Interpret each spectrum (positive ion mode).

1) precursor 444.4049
427.3774;1.000 C26H51O4+ (NH3 lost) / 185.1168;0.968 C10H17O3+ / 315.2541;0.242 C18H35O4+ / 139.1126;0.185 C9H15O+ / 203.1295;0.158 / 444.4005;0.143 precursor / 297.2396;0.126 / 121.1004;0.065 C9H13+ / 149.0986;0.039 / 57.0736;0.039 / 71.0897;0.037
Annotation: Composition C26H54NO4+; not identified further. Estimated probability 1.00. RT = 5.6 min

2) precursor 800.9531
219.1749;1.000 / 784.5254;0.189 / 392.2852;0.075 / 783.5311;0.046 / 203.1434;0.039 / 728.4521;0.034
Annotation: Unassigned. RT = 5.7 min

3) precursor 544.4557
355.2835;1.000 C21H39O4+ / 544.4556;0.616 precursor / 383.3155;0.584 C23H43O4+ / 327.2529;0.094 C19H35O4+ / 155.1431;0.056 C10H19O+ / 127.1116;0.035
Annotation: Composition C31H62NO6+; not identified further. Likely class: Glycerolipids. Estimated probability 1.00. RT = 6.0 min

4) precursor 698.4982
681.4712;1.000 C42H65O7+ (NH3 lost) / 698.4965;0.410 precursor / 119.0863;0.194 C9H11+ / 547.3973;0.043 C33H55O6+ / 413.3247;0.031
Annotation: Ion formula probably C42H68NO7+. Estimated probability 0.58. RT = 6.2 min

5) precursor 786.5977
786.5983;1.000 precursor / 184.0726;0.180 C5H15NO4P+ / 207.9971;0.020 / 579.5270;0.011
Annotation: Composition C44H85NO8P+; not identified further. Estimated probability 0.96. RT = 6.8 min

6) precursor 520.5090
520.5058;1.000 precursor / 264.2694;0.598 C18H34N+ / 503.3172;0.160 / 414.2691;0.153 / 236.2383;0.145 C16H30N+ / 252.2637;0.117 / 129.1020;0.087 / 282.2779;0.058 C18H36NO+ / 502.4925;0.048 / 87.0574;0.047 / 250.2503;0.045 / 88.1145;0.040 / 102.1304;0.033 / 254.2446;0.030 / 358.2941;0.027 / 129.0523;0.024 / 130.1603;0.022 / 133.0871;0.019 / 130.1201;0.019 / 357.2896;0.018
Annotation: [M+H-H2O]+ of Cer 18:1;O2/16:0, C34H67NO3 (rule-based lipid annotation). RT = 6.9 min

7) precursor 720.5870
720.5887;1.000 precursor / 184.0721;0.190 C9H12O4+• / 579.5317;0.108 C37H71O4+ / 313.1425;0.097 / 391.2845;0.062 C24H39O4+ / 330.3348;0.044 / 703.4522;0.032 / 330.1613;0.024 / 149.0235;0.023 C8H5O3+ / 621.3007;0.020 / 205.0854;0.017 C12H13O3+ / 703.5362;0.012 / 611.5663;0.012 / 413.2674;0.009 C19H42O7P+ / 408.3081;0.009 / 718.2788;0.009 / 703.4307;0.009 / 341.7813;0.009 / 59.0622;0.008 / 460.3507;0.007 / 449.2027;0.007 / 88.1108;0.007 / 636.6551;0.006
Annotation: Level 3: PC O-32:0 | C40H82NO7P | [M+H]+. RT = 7.0 min

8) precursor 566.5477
548.5402;1.000 C36H70NO2+ (H2O lost) / 264.2679;0.478 C18H34N+ / 566.5496;0.211 precursor / 236.2378;0.140 C16H30N+ / 530.5294;0.090 C36H68NO+ (2 H2O lost) / 282.2800;0.082 C18H36NO+ / 252.2673;0.041 C17H34N+
Annotation: Head-group and chain ions give ceramide: Cer 18:1;O2/18:0, C36H71NO3, [M+H]+. Double-bond positions are not determined. RT = 7.5 min

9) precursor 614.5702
579.5311;1.000 / 327.2885;0.368 C20H39O3+ / 614.5672;0.283 precursor / 341.3046;0.191 C21H41O3+ / 313.2727;0.141 C19H37O3+ / 597.5434;0.051 C37H73O5+ (NH3 lost) / 88.1126;0.037
Annotation: Fragments are those of a diacylglycerol. Mass fits DG 34:0, C37H72O5, as [M+NH4]+. RT = 8.4 min

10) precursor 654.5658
654.5632;1.000 precursor / 355.2829;0.531 C21H39O4+ / 637.3107;0.526 / 465.3968;0.358 C29H53O4+ / 581.2366;0.353 / 383.3238;0.184 / 493.4268;0.104 C31H57O4+ / 493.4178;0.092 / 637.3372;0.063 / 637.6276;0.042 / 493.4068;0.037 / 83.0843;0.030 / 325.2101;0.030 / 557.4553;0.020
Annotation: [M+NH4]+ of TG 36:1, C39H72O6 (rule-based lipid annotation). Only the total of carbons and double bonds is known. RT = 8.4 min

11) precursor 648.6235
630.6154;1.000 C42H80NO2+ (H2O lost) / 264.2665;0.391 / 648.6245;0.308 precursor / 258.2783;0.171 / 612.6038;0.104 / 282.2800;0.055 C18H36NO+ / 252.2639;0.038
Annotation: Cer 18:1;O2/24:1, C42H81NO3, [M+H]+ (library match). RT = 8.5 min

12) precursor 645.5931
645.5942;1.000 precursor / 463.3908;0.176 C26H56O4P+ / 281.1870;0.108 C13H30O4P+ / 183.2118;0.091 C13H27+ / 98.9845;0.083 H4O4P+ / 113.1333;0.032 C8H17+ / 71.0869;0.023 / 610.5834;0.018 / 57.0746;0.015 / 85.1021;0.015 C6H13+ / 413.2659;0.015 / 577.3373;0.013 / 99.1173;0.013 C7H15+ / 59.0641;0.008 / 127.1485;0.008 C9H19+
Annotation: C39H82O4P+; most likely C39H81O4P as [M+H]+. No structure assigned. Likely class: Organic phosphoric acids and derivatives. Estimated probability 0.98. RT = 9.2 min.
Ranked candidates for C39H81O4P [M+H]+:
  tritridecyl phosphate, CCCCCCCCCCCCCOP(=O)(OCCCCCCCCCCCCC)OCCCCCCCCCCCCC: 0.13
  tris(11-methyldodecyl) phosphate, CC(C)CCCCCCCCCCOP(=O)(OCCCCCCCCCCC(C)C)OCCCCCCCCCCC(C)C: 0.11
  tris(10,10-dimethylundecyl) phosphate, CC(C)(C)CCCCCCCCCOP(=O)(OCCCCCCCCCC(C)(C)C)OCCCCCCCCCC(C)(C)C: 0.11
  tris(2,3,3-trimethyldecan-2-yl) phosphate, CCCCCCCC(C)(C)C(C)(C)OP(=O)(OC(C)(C)C(C)(C)CCCCCCC)OC(C)(C)C(C)(C)CCCCCCC: 0.04
  none of these: 0.61

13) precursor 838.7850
838.7861;1.000 precursor / 565.5116;0.281 / 551.5007;0.229 C35H67O4+ / 579.5335;0.135 C37H71O4+ / 761.5019;0.111 / 537.4861;0.083 C34H65O4+ / 773.5402;0.082 / 791.5613;0.068 / 593.5540;0.043 C38H73O4+ / 791.5347;0.038 / 761.5221;0.031 / 821.8091;0.026 / 821.5942;0.021 / 779.2649;0.015 / 551.5330;0.010 / 773.5167;0.010 / 523.4720;0.009
Annotation: Level 3: TG 49:0 | C52H100O6 | [M+NH4]+. Only the total of carbons and double bonds is known. RT = 10.7 min

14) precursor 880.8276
880.8305;1.000 precursor / 593.5491;0.560 C38H73O4+ / 579.5326;0.396 C37H71O4+ / 607.5637;0.069 C39H75O4+
Annotation: C55H110NO6+; most likely C55H106O6 as [M+NH4]+. No structure assigned. Estimated probability 1.00. RT = 11.0 min

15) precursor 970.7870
970.7838;1.000 precursor / 649.5169;0.404 C43H69O4+ / 259.2412;0.160 C19H31+ / 647.4990;0.102 / 177.1639;0.021 C13H21+ / 361.2721;0.017 C23H37O3+ / 261.2581;0.016 / 863.5499;0.014 / 845.5444;0.014
Annotation: Lipid: TG 60:11 (C63H100O6, [M+NH4]+). Sum composition; the individual chains are not resolved. RT = 11.1 min

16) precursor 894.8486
894.8477;1.000 precursor / 607.5652;0.717 C39H75O4+ / 579.5335;0.346 C37H71O4+
Annotation: C56H112NO6+; most likely C56H108O6 as [M+NH4]+. No structure assigned. Likely class: Glycerolipids. Estimated probability 1.00. RT = 11.2 min

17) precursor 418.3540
383.3150;1.000 C23H43O4+ (H2O + NH3 lost) / 229.1793;0.305 C13H25O3+ / 229.1438;0.094 C12H21O4+ / 257.1741;0.083 / 257.2108;0.068 C15H29O3+ / 401.3263;0.058 C23H45O5+ (NH3 lost) / 201.1481;0.057 C11H21O3+ / 418.3522;0.057 precursor / 155.1429;0.056 C10H19O+
Annotation: C23H48NO5+; most likely C23H44O5 as [M+NH4]+. No structure assigned. Estimated probability 1.00. RT = 14.2 min

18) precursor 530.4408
355.2849;1.000 C21H39O4+ / 530.4387;0.835 precursor / 369.2628;0.702 / 369.2981;0.555 C22H41O4+ / 341.2697;0.519 C20H37O4+ / 327.2515;0.511 C19H35O4+ / 341.2318;0.345 / 88.1134;0.220 / 369.2237;0.096 / 127.1121;0.085 C8H15O+ / 383.3132;0.080 / 59.0619;0.072 / 513.3727;0.064 / 495.4419;0.056 / 155.1403;0.041 / 95.0857;0.034 / 139.1259;0.033 / 57.0730;0.032 / 141.1274;0.032
Annotation: Ion formula probably C30H60NO6+. RT = 17.0 min

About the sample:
Organism: Homo sapiens
Material: vitreous body
Method: positive mode
Clinical group: epiretinal membrane
Data set: Metabolomics Workbench ST000699 - GNPS - Human vitreous amino acid & lipid analysis
